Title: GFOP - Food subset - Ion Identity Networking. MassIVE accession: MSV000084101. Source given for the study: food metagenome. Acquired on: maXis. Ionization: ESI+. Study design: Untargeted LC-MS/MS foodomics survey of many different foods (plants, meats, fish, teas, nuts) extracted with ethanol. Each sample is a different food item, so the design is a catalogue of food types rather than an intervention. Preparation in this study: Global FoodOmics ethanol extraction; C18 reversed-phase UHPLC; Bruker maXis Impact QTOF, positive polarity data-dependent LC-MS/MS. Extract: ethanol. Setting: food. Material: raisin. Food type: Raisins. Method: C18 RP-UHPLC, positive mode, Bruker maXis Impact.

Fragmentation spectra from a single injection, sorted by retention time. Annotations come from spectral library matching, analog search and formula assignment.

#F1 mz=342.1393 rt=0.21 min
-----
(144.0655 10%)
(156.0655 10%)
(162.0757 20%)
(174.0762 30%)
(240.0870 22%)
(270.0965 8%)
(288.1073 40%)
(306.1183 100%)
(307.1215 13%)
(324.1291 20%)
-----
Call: Ion C12H24NO10+, likely [M+H]+ of C12H23NO10; structure open. (p = 0.97).
Peak formulas, by exact mass: 144.0655 C6H10NO3+ | 156.0655 C7H10NO3+ | 162.0757 C6H12NO4+ | 174.0762 C7H12NO4+ | 240.0870 C11H14NO5+ | 270.0965 C12H16NO6+ | 288.1073 C12H18NO7+ | 306.1183 C12H20NO8+ | 324.1291 C12H22NO9+

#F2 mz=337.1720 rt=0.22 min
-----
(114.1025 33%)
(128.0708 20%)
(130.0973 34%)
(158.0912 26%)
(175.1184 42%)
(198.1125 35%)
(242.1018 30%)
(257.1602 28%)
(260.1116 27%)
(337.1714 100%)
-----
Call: Ion C12H25N4O7+, likely [M+H]+ of C12H24N4O7; structure open. (p = 0.95).
Peak formulas, by exact mass: 114.1025 C5H12N3+ | 128.0708 C6H10NO2+ | 130.0973 C5H12N3O+ | 175.1184 C6H15N4O2+ | 198.1125 C10H16NO3+ | 242.1018 C11H16NO5+ | 257.1602 C11H21N4O3+ | 260.1116 C9H16N4O5+• | 337.1714 precursor
Ranked candidates for C12H24N4O7 [M+H]+: N2-Fructopyranosylarginine, N=C(N)NCCCC(NCC1(O)OCC(O)C(O)C1O)C(=O)O: 17% | NC(N)=NCCCC(NC(C=O)C(O)C(O)C(O)CO)C(=O)O (in silico): 8% | NC(N)=NCCCC(NC1C(O)OC(CO)C(O)C1O)C(=O)O: 7% | NC(N)=NCCCC(NCC(=O)C(O)C(O)C(O)CO)C(=O)O: 6% | other: 62%

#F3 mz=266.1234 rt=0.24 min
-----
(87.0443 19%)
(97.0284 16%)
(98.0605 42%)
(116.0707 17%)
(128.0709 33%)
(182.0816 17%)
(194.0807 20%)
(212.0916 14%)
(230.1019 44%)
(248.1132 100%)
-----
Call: Level 3: related to the [M+H]+ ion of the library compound, O=CC(NCC(O)C(O)CO)C(O)C(O)C(O)CO, with -H2O (-18.0106 Da). Ion formula C10H20NO7+. The scaffold is a hypothesis.
Peak formulas, by exact mass: 87.0443 C4H7O2+ | 97.0284 C5H5O2+ | 98.0605 C5H8NO+ | 116.0707 C5H10NO2+ | 128.0709 C6H10NO2+ | 182.0816 C9H12NO3+ | 194.0807 C10H12NO3+ | 212.0916 C10H14NO4+ | 230.1019 C10H16NO5+ | 248.1132 C10H18NO6+

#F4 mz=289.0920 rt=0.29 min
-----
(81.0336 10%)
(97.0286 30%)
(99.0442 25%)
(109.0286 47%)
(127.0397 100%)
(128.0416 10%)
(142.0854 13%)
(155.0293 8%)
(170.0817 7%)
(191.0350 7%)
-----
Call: The ion is C12H17O8+. (p = 1.00).
Peak formulas, by exact mass: 81.0336 C5H5O+ | 97.0286 C5H5O2+ | 99.0442 C5H7O2+ | 109.0286 C6H5O2+ | 127.0397 C6H7O3+ | 191.0350 C10H7O4+

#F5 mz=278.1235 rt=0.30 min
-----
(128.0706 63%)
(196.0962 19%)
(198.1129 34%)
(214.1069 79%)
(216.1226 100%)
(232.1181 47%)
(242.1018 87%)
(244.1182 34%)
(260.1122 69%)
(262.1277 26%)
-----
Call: Ion C11H20NO7+, likely [M+H]+ of C11H19NO7; structure open. Class: Carboxylic acids and derivatives. (p = 0.97).
Peak formulas, by exact mass: 128.0706 C6H10NO2+ | 196.0962 C10H14NO3+ | 198.1129 C10H16NO3+ | 214.1069 C10H16NO4+ | 216.1226 C10H18NO4+ | 232.1181 C10H18NO5+ | 242.1018 C11H16NO5+ | 260.1122 C11H18NO6+
Ranked candidates for C11H19NO7 [M+H]+: O=C(CN1CCCC1C(=O)O)C(O)C(O)C(O)CO: 25% | O=C(O)C1CCCN1CC1(O)OCC(O)C(O)C1O: 12% | N-(1-Deoxy-1-fructosyl)proline, O=C(O)C1CCCN1CC1(O)OC(CO)C(O)C1O: 7% | O=C(O)C1CCCN1C1C(O)OC(CO)C(O)C1O: 5% | other: 51%

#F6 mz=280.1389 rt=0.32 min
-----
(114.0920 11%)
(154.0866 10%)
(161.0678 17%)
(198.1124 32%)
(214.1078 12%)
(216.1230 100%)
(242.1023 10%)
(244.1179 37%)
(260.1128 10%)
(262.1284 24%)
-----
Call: Ion C11H22NO7+, likely [M+H]+ of C11H21NO7; structure open. Class: Carboxylic acids and derivatives. (p = 0.98).
Peak formulas, by exact mass: 114.0920 C6H12NO+ | 154.0866 C8H12NO2+ | 198.1124 C10H16NO3+ | 214.1078 C10H16NO4+ | 216.1230 C10H18NO4+ | 244.1179 C11H18NO5+ | 262.1284 C11H20NO6+
Ranked candidates for C11H21NO7 [M+H]+: CC(C)C(NCC(=O)C(O)C(O)C(O)CO)C(=O)O: 22% | N-(1-Deoxy-1-fructosyl)valine, CC(C)C(NCC1(O)OC(CO)C(O)C1O)C(=O)O: 20% | N-(1-deoxy-fructopyranos-1-yl)-valine betaine, CC(C)C(NCC1(O)OCC(O)C(O)C1O)C(=O)O: 19% | CC(C)C(NC(C=O)C(O)C(O)C(O)CO)C(=O)O: 8% | other: 31%

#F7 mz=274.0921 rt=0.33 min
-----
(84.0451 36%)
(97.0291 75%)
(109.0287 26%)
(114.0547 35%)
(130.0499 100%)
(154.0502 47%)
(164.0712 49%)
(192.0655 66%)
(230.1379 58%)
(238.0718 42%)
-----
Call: Formula C11H15NO7 ([M+H]+), rings plus double bonds: 5. No structure assigned.
Peak formulas, by exact mass: 84.0451 C4H6NO+ | 97.0291 C5H5O2+ | 109.0287 C6H5O2+ | 114.0547 C5H8NO2+ | 130.0499 C5H8NO3+ | 154.0502 C7H8NO3+ | 164.0712 C9H10NO2+ | 192.0655 C10H10NO3+ | 238.0718 C11H12NO5+

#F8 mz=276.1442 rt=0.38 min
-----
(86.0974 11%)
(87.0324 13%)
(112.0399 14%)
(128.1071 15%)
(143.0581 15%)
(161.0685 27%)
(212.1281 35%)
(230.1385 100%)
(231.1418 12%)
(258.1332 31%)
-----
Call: The ion is C12H22NO6+. Class: Carboxylic acids and derivatives. (p = 1.00).
Peak formulas, by exact mass: 86.0974 C5H12N+ | 112.0399 C5H6NO2+ | 128.1071 C7H14NO+ | 212.1281 C11H18NO3+ | 230.1385 C11H20NO4+ | 258.1332 C12H20NO5+

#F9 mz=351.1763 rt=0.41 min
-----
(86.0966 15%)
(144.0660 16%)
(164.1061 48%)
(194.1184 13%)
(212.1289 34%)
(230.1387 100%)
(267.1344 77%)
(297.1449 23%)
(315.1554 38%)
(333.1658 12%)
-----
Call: Ion C14H27N2O8+, likely [M+H]+ of C14H26N2O8; structure open. Class: Carboxylic acids and derivatives. (p = 0.99).
Peak formulas, by exact mass: 86.0966 C5H12N+ | 144.0660 C6H10NO3+ | 194.1184 C11H16NO2+ | 212.1289 C11H18NO3+ | 230.1387 C11H20NO4+ | 267.1344 C13H19N2O4+ | 297.1449 C14H21N2O5+ | 315.1554 C14H23N2O6+ | 333.1658 C14H25N2O7+
Ranked candidates for C14H26N2O8 [M+H]+: CC(C)CC(NCC(=O)C(O)C(O)C(O)CO)C(=O)NCC(=O)O (in silico): 10% | CCC(C)C(NCC(=O)C(O)C(O)C(O)CO)C(=O)NCC(=O)O (in silico): 4% | other: 86%

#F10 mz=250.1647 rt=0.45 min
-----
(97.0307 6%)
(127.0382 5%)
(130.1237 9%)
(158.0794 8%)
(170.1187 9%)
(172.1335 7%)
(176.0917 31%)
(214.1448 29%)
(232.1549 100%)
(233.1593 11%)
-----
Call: Ion C11H24NO5+, likely [M+H]+ of C11H23NO5; structure open. Class: Organooxygen compounds. (p = 0.97).
Peak formulas, by exact mass: 127.0382 C6H7O3+ | 130.1237 C7H16NO+ | 170.1187 C9H16NO2+ | 172.1335 C9H18NO2+ | 176.0917 C7H14NO4+ | 214.1448 C11H20NO3+ | 232.1549 C11H22NO4+
Ranked candidates for C11H23NO5 [M+H]+: 3,4,5,6-tetrahydroxy-2-(pentylamino)hexanal, CCCCCNC(C=O)C(O)C(O)C(O)CO: 17% | CC(C)CCNC(C=O)C(O)C(O)C(O)CO (in silico): 6% | CC(C)CCNCC1OC(O)(CO)C(O)C1O: 4% | other: 73%

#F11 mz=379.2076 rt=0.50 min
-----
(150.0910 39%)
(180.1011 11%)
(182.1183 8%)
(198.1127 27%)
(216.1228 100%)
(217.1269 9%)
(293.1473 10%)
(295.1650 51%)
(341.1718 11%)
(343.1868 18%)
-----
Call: Ion C16H31N2O8+, likely [M+H]+ of C16H30N2O8; structure open. Class: Carboxylic acids and derivatives. (p = 0.98).
Peak formulas, by exact mass: 150.0910 C9H12NO+ | 182.1183 C10H16NO2+ | 198.1127 C10H16NO3+ | 216.1228 C10H18NO4+ | 295.1650 C15H23N2O4+ | 343.1868 C16H27N2O6+
Ranked candidates for C16H30N2O8 [M+H]+: CC(C)C(NC(=O)C(NCC(=O)C(O)C(O)C(O)CO)C(C)C)C(=O)O (in silico): 10% | CC(C)C(NC(=O)C(NCC1(O)OCC(O)C(O)C1O)C(C)C)C(=O)O (in silico): 4% | other: 86%

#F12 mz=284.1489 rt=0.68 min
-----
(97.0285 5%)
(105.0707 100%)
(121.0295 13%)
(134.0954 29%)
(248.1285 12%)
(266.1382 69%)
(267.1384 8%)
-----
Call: Ion C14H22NO5+, likely [M+H]+ of C14H21NO5; structure open. (p = 0.97).
Peak formulas, by exact mass: 97.0285 C5H5O2+ | 105.0707 C8H9+ | 121.0295 C7H5O2+ | 248.1285 C14H18NO3+ | 266.1382 C14H20NO4+
Ranked candidates for C14H21NO5 [M+H]+: 3,4,5,6-tetrahydroxy-2-(2-phenylethylamino)hexanal, O=CC(NCCc1ccccc1)C(O)C(O)C(O)CO: 14% | OCC1OC(O)(CNCCc2ccccc2)C(O)C1O (in silico): 5% | OC1COC(O)(CNCCc2ccccc2)C(O)C1O (in silico): 5% | OCC1(O)OC(CNCCc2ccccc2)C(O)C1O: 3% | other: 73%

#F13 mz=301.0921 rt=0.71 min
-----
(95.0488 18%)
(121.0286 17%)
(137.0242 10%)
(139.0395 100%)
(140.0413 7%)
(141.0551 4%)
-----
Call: Ion C13H17O8+, likely [M+H]+ of C13H16O8; structure open. Class: Organooxygen compounds. (p = 0.97).
Peak formulas, by exact mass: 95.0488 C6H7O+ | 121.0286 C7H5O2+ | 137.0242 C7H5O3+ | 139.0395 C7H7O3+ | 141.0551 C7H9O3+
Ranked candidates for C13H16O8 [M+H]+: Benzoic acid + 1O, O-Hex, O=C(O)c1ccc(OC2OC(CO)C(O)C(O)C2O)cc1: 10% | 1-(4-Hydroxybenzoyl)glucose, O=C(OC1OC(CO)C(O)C(O)C1O)c1ccc(O)cc1: 9% | other: 81%

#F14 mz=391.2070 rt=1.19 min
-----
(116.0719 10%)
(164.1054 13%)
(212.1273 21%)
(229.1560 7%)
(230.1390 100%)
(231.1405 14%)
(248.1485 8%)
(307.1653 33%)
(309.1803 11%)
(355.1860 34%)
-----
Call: Ion C17H31N2O8+, likely [M+H]+ of C17H30N2O8; structure open. Class: Carboxylic acids and derivatives. (p = 0.93).
Peak formulas, by exact mass: 229.1560 C11H21N2O3+ | 230.1390 C11H20NO4+ | 307.1653 C16H23N2O4+ | 309.1803 C16H25N2O4+ | 355.1860 C17H27N2O6+
Ranked candidates for C17H30N2O8 [M+H]+: CC(C)CC(NCC(=O)C(O)C(O)C(O)CO)C(=O)N1CCCC1C(=O)O (in silico): 17% | CCC(C)C(NCC(=O)C(O)C(O)C(O)CO)C(=O)N1CCCC1C(=O)O (in silico): 3% | other: 80%

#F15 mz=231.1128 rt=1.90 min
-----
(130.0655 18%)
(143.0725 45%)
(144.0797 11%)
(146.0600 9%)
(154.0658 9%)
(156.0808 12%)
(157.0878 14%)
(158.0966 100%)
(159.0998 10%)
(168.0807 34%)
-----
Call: Putatively Tetrahydroharman-3-carboxylic acid (C13H14N2O2, [M+H]+): CC1NC(C(=O)O)Cc2c1[nH]c1ccccc21.
Peak formulas, by exact mass: 130.0655 C9H8N+ indolylmethyl (quinolinium) | 143.0725 C10H9N+• | 146.0600 C9H8NO+ | 154.0658 C11H8N+ | 156.0808 C11H10N+ | 158.0966 C11H12N+ | 168.0807 C12H10N+

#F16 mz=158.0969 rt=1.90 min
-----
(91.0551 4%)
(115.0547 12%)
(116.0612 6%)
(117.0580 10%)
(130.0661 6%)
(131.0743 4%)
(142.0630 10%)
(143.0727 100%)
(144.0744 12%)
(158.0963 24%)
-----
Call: The ion is C11H12N+. Possibly formed in the source. (p = 1.00).
Peak formulas, by exact mass: 91.0551 C7H7+ | 115.0547 C9H7+ | 117.0580 C8H7N+• | 130.0661 C9H8N+ | 143.0727 C10H9N+• | 158.0963 precursor

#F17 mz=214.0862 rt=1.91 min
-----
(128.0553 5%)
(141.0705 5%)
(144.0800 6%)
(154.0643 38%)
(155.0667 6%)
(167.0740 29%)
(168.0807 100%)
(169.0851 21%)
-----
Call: The ion is C13H12NO2+. Another ion of the same compound would help confirm this. (p = 0.98).
Peak formulas, by exact mass: 141.0705 C11H9+ | 167.0740 C12H9N+• | 168.0807 C12H10N+

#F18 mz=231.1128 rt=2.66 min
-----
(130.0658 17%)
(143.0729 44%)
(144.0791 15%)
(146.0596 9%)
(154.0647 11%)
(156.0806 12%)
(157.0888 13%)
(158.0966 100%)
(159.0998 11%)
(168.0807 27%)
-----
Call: [M+H]+ of Tetrahydroharman-3-carboxylic acid (C13H14N2O2); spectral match. CC1NC(C(=O)O)Cc2c1[nH]c1ccccc21. Class: Alkaloids and derivatives / Harmala alkaloids.
Peak formulas, by exact mass: 130.0658 C9H8N+ indolylmethyl (quinolinium) | 143.0729 C10H9N+• | 146.0596 C9H8NO+ | 154.0647 C11H8N+ | 156.0806 C11H10N+ | 157.0888 C11H11N+• | 158.0966 C11H12N+ | 168.0807 C12H10N+

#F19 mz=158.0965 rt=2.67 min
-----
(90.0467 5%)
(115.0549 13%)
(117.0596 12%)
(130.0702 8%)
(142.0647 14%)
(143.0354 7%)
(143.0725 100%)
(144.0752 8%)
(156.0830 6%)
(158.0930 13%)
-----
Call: The ion is C11H12N+. Possibly formed in the source. (p = 1.00).
Peak formulas, by exact mass: 115.0549 C9H7+ | 142.0647 C10H8N+ | 143.0725 C10H9N+•

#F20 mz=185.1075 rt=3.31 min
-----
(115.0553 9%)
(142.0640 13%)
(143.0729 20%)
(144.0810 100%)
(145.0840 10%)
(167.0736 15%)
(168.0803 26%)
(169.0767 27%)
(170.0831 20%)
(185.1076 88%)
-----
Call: The ion is C12H13N2+. Class: Harmala alkaloids. (p = 1.00).
Peak formulas, by exact mass: 115.0553 C9H7+ | 143.0729 C10H9N+• | 144.0810 C10H10N+ | 167.0736 C12H9N+• | 168.0803 C12H10N+ | 169.0767 C11H9N2+ | 185.1076 precursor

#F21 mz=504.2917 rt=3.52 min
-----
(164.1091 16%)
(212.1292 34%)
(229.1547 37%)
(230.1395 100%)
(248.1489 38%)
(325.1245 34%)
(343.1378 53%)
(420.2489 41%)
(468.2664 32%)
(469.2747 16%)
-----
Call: Ion C23H42N3O9+, likely [M+H]+ of C23H41N3O9; structure open. (p = 0.93).
Peak formulas, by exact mass: 212.1292 C11H18NO3+ | 229.1547 C11H21N2O3+ | 230.1395 C11H20NO4+ | 248.1489 C11H22NO5+ | 325.1245 C11H21N2O9+ | 343.1378 C14H21N3O7+• | 420.2489 C22H34N3O5+

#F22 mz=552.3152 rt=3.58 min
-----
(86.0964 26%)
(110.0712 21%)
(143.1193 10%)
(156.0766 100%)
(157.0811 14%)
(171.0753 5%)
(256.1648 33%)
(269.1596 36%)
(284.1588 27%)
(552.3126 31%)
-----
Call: The ion is C25H42N7O7+. Class: Polypeptides. (p = 0.99).
Peak formulas, by exact mass: 86.0964 C5H12N+ | 110.0712 C5H8N3+ | 156.0766 C6H10N3O2+ | 256.1648 C10H20N6O2+• | 269.1596 C11H25O7+ | 552.3126 precursor

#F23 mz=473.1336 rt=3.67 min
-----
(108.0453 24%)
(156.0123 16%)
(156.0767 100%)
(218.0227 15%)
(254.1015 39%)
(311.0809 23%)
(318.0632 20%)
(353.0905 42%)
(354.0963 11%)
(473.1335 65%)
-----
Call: Ion C18H25N4O9S+, likely [M+H]+ of C18H24N4O9S; structure open. (p = 1.00).
Peak formulas, by exact mass: 108.0453 C6H6NO+ | 156.0123 C6H6NO2S+ | 156.0767 C6H10N3O2+ | 254.1015 C10H14N4O4+• | 311.0809 C12H15N4O4S+ | 318.0632 C10H14N4O6S+• | 473.1335 precursor
Ranked candidates for C18H24N4O9S [M+H]+: COc1cc(NS(=O)(=O)c2ccc(NC3OC(CO)C(O)C(O)C3O)cc2)nc(OC)n1 (in silico): 18% | other: 82%

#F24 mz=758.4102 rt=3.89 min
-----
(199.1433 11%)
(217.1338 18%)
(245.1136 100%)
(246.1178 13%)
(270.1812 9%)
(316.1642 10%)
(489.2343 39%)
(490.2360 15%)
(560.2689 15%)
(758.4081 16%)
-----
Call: Ion C37H56N7O10+, likely [M+H]+ of C37H55N7O10; structure open. (p = 0.97).
Peak formulas, by exact mass: 217.1338 C13H17N2O+ | 245.1136 C10H17N2O5+ | 270.1812 C13H24N3O3+ | 489.2343 C24H33N4O7+ | 560.2689 C22H38N7O10+ | 758.4081 precursor
Ranked candidates for C37H55N7O10 [M+H]+: CC(NC(=O)C(NC(=O)C(N)C(C)C)C(C)C)C(=O)N1CCCC1C(=O)NC(Cc1ccccc1)C(=O)N1CCCC1C(=O)NC(CCC(=O)O)C(=O)O (in silico): 12% | other: 88%

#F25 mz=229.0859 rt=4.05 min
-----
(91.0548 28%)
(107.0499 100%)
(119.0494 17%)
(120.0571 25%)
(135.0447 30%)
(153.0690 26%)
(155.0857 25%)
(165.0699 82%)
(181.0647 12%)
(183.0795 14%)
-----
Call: The ion is C14H13O3+. (p = 1.00).
Peak formulas, by exact mass: 91.0548 C7H7+ | 107.0499 C7H7O+ | 119.0494 C8H7O+ | 120.0571 C8H8O+• | 135.0447 C8H7O2+ | 155.0857 C12H11+ | 165.0699 C13H9+ | 181.0647 C13H9O+

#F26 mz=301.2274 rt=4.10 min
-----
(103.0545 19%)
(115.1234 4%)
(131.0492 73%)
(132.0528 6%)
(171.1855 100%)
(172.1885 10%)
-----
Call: Ion C19H29N2O+, likely [M+H]+ of C19H28N2O; structure open. Class: Cinnamic acids and derivatives. (p = 0.97).
Peak formulas, by exact mass: 103.0545 C8H7+ | 115.1234 C6H15N2+ | 131.0492 C9H7O+ | 171.1855 C10H23N2+
Ranked candidates for C19H28N2O [M+H]+: CC(C)C1CN(C(=O)C=Cc2ccccc2)C(C(C)C)CN1 (in silico): 14% | other: 86%

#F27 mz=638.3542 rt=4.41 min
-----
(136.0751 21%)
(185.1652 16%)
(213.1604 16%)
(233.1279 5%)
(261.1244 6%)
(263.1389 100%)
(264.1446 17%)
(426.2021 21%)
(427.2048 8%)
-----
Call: Ion C34H48N5O7+, likely [M+H]+ of C34H47N5O7; structure open. Class: Polypeptides. (p = 0.91).
Peak formulas, by exact mass: 136.0751 C8H10NO+ | 185.1652 C10H21N2O+ | 213.1604 C11H21N2O2+ | 233.1279 C13H17N2O2+ | 261.1244 C14H17N2O3+ | 263.1389 C14H19N2O3+ | 426.2021 C23H28N3O5+

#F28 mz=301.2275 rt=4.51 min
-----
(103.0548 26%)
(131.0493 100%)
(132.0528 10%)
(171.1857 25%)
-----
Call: The ion is C19H29N2O+. Class: Cinnamic acids and derivatives. (p = 0.98).
Peak formulas, by exact mass: 103.0548 C8H7+ | 131.0493 C9H7O+ | 171.1857 C10H23N2+

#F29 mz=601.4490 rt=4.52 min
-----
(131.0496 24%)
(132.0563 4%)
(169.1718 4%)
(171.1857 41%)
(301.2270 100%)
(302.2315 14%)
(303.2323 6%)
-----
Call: Not annotated.

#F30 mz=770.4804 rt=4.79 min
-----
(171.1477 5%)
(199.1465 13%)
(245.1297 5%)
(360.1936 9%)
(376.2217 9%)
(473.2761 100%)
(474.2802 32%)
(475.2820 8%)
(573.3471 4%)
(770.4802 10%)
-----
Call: Ion C40H64N7O8+, likely [M+H]+ of C40H63N7O8; structure open. Class: Polypeptides. (p = 0.96).
Peak formulas, by exact mass: 245.1297 C14H17N2O2+ | 473.2761 C25H37N4O5+ | 770.4802 precursor
Ranked candidates for C40H63N7O8 [M+H]+: CC(C)CC(NC(=O)C(Cc1ccccc1)NC(=O)C1CCCN1C(=O)C1CCCN1C(=O)C(NC(=O)C(NC(=O)C(N)C(C)C)C(C)C)C(C)C)C(=O)O (in silico): 15% | other: 85%
